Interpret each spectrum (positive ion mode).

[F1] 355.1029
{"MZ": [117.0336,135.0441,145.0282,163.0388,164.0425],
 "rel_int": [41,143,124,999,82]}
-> Level 2: Chlorogenic Acid | C16H18O9 | [M+H]+ | O=C(C=Cc1ccc(O)c(O)c1)OC1CC(O)(C(=O)O)CC(O)C1O The isomer Cryptochlorogenic acid (O=C(C=Cc1ccc(O)c(O)c1)OC1C(O)CC(O)(C(=O)O)CC1O) fits about as well. Observed at 132 s.

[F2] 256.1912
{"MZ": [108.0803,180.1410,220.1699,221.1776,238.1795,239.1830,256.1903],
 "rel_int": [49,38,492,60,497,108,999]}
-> Assigned ions: 238.1795 C14H24NO2+, 220.1699 C14H22NO+. C14H26NO3+; most likely C14H25NO3 as [M+H]+. No structure assigned. Estimated probability 0.87. Observed at 159 s.

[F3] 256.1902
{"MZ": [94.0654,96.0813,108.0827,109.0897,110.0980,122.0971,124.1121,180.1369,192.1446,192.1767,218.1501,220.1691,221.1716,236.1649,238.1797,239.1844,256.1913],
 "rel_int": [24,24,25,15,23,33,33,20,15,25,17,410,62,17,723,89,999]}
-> Main product ions: 238.1797 C14H24NO2+, 220.1691 C14H22NO+, 124.1121 C8H14N+, 122.0971 C8H12N+. C14H26NO3+; most likely C14H25NO3 as [M+H]+. No structure assigned. Estimated probability 0.93. Observed at 160 s.

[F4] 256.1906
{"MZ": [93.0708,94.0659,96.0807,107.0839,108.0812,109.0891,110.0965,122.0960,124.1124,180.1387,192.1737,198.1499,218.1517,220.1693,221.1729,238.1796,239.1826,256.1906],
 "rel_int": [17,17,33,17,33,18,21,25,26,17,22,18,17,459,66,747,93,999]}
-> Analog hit: delta-Undecalactone | CCCCCCC1CCCC(=O)O1 | [M+H]+ | delta +71.0371 | +C3H5NO. Likely C14H25NO3, observed as [M+H]+. The scaffold is a hypothesis. Observed at 163 s.

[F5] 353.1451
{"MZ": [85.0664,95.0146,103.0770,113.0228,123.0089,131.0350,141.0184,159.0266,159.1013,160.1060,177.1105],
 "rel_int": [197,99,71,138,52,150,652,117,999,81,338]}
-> C14H25O10+; most likely C14H24O10 as [M+H]+. No structure assigned. Estimated probability 0.98. Observed at 178 s.

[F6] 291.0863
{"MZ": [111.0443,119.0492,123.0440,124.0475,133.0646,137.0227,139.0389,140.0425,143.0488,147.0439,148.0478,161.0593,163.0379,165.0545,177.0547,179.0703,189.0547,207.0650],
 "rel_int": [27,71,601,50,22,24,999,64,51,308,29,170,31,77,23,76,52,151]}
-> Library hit: epicatechin; C15H14O6; [M+H]+; Oc1cc(O)c2c(c1)OC(c1ccc(O)c(O)c1)C(O)C2. The spectrum does not separate it from 3`,4,4`,5,7-Pentahydroxyflavan (Oc1cc(O)c2c(c1)OC(c1ccc(O)c(O)c1)CC2O). Compound class: Flavonoids. Observed at 185 s.

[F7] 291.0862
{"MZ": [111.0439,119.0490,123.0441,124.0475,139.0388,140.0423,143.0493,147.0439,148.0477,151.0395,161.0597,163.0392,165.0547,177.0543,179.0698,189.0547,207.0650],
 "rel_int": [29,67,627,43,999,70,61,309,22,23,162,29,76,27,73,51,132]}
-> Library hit: epicatechin; C15H14O6; [M+H]+; Oc1cc(O)c2c(c1)OC(c1ccc(O)c(O)c1)C(O)C2. The spectrum does not separate it from 3`,4,4`,5,7-Pentahydroxyflavan (Oc1cc(O)c2c(c1)OC(c1ccc(O)c(O)c1)CC2O). Observed at 186 s.

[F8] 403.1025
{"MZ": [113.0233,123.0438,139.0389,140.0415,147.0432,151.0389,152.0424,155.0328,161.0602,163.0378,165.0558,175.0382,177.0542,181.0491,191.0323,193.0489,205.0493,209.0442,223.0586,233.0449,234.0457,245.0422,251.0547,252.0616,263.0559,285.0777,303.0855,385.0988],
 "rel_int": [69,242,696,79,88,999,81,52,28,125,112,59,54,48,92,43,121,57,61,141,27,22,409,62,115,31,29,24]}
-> Assigned ions: 251.0547 C12H11O6+, 151.0389 C8H7O3+, 139.0389 C7H7O3+. C20H19O9+; most likely C20H18O9 as [M+H]+. No structure assigned. Estimated probability 0.96. Observed at 206 s.
Possible structures for C20H18O9 [M+H]+ (probability): O=C1COC(Cc2c(O)cc(O)c3c2OC(c2ccc(O)c(O)c2)C(O)C3)=C1O: 15%; O=C1COC(Cc2c(O)cc3c(c2O)CC(O)C(c2ccc(O)c(O)c2)O3)=C1O: 10%; none of these: 75%

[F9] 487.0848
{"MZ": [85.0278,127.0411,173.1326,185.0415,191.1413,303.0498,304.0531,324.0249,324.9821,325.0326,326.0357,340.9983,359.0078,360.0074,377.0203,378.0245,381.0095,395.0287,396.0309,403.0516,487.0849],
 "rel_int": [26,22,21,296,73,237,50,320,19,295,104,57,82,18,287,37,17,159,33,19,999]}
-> [M+Na]+ of C21H20O12: Hyperoside, O=c1c(OC2OC(CO)C(O)C(O)C2O)c(-c2ccc(O)c(O)c2)oc2cc(O)cc(O)c12, or an isomer much like it. Likely class: Flavonoids. Estimated probability 0.94. Observed at 228 s.
Possible structures for C21H20O12 [M+Na]+ (probability): Hyperoside, O=c1c(OC2OC(CO)C(O)C(O)C2O)c(-c2ccc(O)c(O)c2)oc2cc(O)cc(O)c12: 40%; Spiraeoside, O=c1c(O)c(-c2ccc(OC3OC(CO)C(O)C(O)C3O)c(O)c2)oc2cc(O)cc(O)c12: 4%; none of these: 56%

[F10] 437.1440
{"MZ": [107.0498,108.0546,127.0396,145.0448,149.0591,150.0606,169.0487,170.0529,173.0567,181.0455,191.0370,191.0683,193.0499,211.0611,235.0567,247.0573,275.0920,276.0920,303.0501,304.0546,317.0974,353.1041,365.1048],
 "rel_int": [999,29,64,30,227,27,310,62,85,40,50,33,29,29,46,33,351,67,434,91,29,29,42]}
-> C21H24O10, [M+H]+: Phloridzin or an isomer (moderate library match). O=C(CCc1ccc(O)cc1)c1c(O)cc(O)cc1OC1OC(CO)C(O)C(O)C1O Alternative with the same formula: Trilobatin (O=C(CCc1ccc(O)cc1)c1c(O)cc(OC2OC(CO)C(O)C(O)C2O)cc1O). Compound class: Phenylpropanoids and polyketides / Flavonoids. Observed at 250 s.

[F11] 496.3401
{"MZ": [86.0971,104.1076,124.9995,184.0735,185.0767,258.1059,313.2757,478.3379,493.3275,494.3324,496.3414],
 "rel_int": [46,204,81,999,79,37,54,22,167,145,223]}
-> Peaks explained: 313.2757 C19H37O3+, 184.0735 C5H15NO4P+, 124.9995 C2H6O4P+, 104.1076 C5H14NO+, 86.0971 C5H12N+. [M+H]+ of LPC 16:0, C24H50NO7P (rule-based lipid annotation). Observed at 420 s.

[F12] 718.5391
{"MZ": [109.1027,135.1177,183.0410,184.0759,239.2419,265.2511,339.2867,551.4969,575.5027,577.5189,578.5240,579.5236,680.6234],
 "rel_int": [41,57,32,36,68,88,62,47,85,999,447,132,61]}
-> Assigned ions: 577.5189 C37H69O4+, 575.5027 C37H67O4+, 135.1177 C10H15+. Fragments are those of a phosphatidylethanolamine. Mass fits PE 34:1, C39H76NO8P, as [M+H]+. Observed at 516 s.

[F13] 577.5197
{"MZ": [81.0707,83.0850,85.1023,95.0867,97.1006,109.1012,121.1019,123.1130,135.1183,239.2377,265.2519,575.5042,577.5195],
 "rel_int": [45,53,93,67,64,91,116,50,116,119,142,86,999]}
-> Ion formula C37H69O4+; adduct and structure open. Estimated probability 0.99. Observed at 537 s.

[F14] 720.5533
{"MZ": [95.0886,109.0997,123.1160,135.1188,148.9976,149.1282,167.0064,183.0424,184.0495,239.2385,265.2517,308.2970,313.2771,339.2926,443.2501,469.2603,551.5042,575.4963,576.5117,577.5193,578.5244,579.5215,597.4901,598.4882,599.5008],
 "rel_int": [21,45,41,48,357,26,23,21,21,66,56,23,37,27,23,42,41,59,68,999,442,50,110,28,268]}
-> Peaks explained: 577.5193 C37H69O4+, 576.5117 C33H71NO4P+, 551.5042 C35H67O4+, 265.2517 C18H33O+, 239.2385 C16H31O+, 123.1160 C9H15+. Ion formula C39H79NO8P+; adduct and structure open. Likely class: Glycerophospholipids. Estimated probability 0.96. Observed at 552 s.

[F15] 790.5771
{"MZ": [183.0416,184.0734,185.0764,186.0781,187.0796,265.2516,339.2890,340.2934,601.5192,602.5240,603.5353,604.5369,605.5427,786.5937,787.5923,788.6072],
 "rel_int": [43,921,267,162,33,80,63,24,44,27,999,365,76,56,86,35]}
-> Main product ions: 603.5353 C39H71O4+, 265.2516 C18H33O+, 184.0734 C5H15NO4P+. [M+H]+ of PC O-38:7, C46H80NO7P (rule-based lipid annotation). Observed at 554 s.

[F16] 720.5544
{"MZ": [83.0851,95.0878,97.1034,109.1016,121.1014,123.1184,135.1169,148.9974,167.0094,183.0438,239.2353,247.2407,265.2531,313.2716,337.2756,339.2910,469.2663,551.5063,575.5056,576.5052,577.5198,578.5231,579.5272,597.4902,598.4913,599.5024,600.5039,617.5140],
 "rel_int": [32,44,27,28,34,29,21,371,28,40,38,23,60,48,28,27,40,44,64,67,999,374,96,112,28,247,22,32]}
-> Assigned ions: 577.5198 C37H69O4+, 575.5056 C37H67O4+. Ion formula C39H79NO8P+; adduct and structure open. Likely class: Glycerophospholipids. Estimated probability 0.96. Observed at 556 s.

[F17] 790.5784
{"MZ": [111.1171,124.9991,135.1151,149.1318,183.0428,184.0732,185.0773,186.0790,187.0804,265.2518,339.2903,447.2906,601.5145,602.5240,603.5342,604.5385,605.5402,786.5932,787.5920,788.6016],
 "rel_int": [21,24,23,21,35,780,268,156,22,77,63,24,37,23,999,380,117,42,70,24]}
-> Fragments: 603.5342 C39H71O4+, 339.2903 C21H39O3+, 265.2518 C18H33O+, 184.0732 C5H15NO4P+. Lipid: PC O-38:7 (C46H80NO7P, [M+H]+). Observed at 557 s.

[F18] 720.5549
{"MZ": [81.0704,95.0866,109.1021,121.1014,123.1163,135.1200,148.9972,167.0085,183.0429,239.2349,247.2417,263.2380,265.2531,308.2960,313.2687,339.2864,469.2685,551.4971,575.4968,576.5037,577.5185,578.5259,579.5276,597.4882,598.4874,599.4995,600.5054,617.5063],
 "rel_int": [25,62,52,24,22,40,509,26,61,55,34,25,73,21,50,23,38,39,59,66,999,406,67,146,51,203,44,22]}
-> Assigned ions: 597.4882 C32H70O7P+, 578.5259 C33H73NO4P+, 577.5185 C37H69O4+, 265.2531 C18H33O+. Ion formula C39H79NO8P+; adduct and structure open. Likely class: Glycerophospholipids. Estimated probability 0.96. Observed at 560 s.

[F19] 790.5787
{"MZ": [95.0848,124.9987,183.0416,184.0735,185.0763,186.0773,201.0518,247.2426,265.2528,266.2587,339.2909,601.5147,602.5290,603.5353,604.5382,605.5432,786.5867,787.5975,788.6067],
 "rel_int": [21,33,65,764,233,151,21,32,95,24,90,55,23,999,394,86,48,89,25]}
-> [M+H]+ of PC O-38:7, C46H80NO7P (rule-based lipid annotation). Observed at 560 s.

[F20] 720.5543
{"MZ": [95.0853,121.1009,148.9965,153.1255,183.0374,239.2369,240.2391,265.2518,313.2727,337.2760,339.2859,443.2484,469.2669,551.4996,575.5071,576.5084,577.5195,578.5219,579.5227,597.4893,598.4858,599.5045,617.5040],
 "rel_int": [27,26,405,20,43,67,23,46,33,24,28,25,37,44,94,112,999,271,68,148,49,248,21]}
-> Ion formula C39H79NO8P+; adduct and structure open. Estimated probability 0.96. Observed at 564 s.

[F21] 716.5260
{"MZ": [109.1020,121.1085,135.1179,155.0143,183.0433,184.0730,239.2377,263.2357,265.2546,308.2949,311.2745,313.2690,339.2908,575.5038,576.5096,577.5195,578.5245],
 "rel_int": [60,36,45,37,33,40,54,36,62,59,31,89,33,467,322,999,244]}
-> PE 34:2, C39H74NO8P, [M+H]+; phosphatidylethanolamine by its class-specific fragments. Observed at 565 s.

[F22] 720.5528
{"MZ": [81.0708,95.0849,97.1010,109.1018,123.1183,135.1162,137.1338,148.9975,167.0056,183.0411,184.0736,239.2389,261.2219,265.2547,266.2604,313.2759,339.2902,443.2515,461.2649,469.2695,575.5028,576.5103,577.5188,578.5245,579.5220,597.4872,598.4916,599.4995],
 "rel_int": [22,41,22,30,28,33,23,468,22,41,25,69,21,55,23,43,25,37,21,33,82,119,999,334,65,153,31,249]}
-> Ion formula C39H79NO8P+; adduct and structure open. Likely class: Glycerophospholipids. Estimated probability 0.96. Observed at 567 s.

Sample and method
Source given for the study: food metagenome
Mass spectrometer: maXis
Sample: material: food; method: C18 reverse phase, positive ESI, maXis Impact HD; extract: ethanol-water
Project: GFOP - Food - Plate1-26;28
Keywords: Food, Global FoodOmics, GFOP, Beverage
Repository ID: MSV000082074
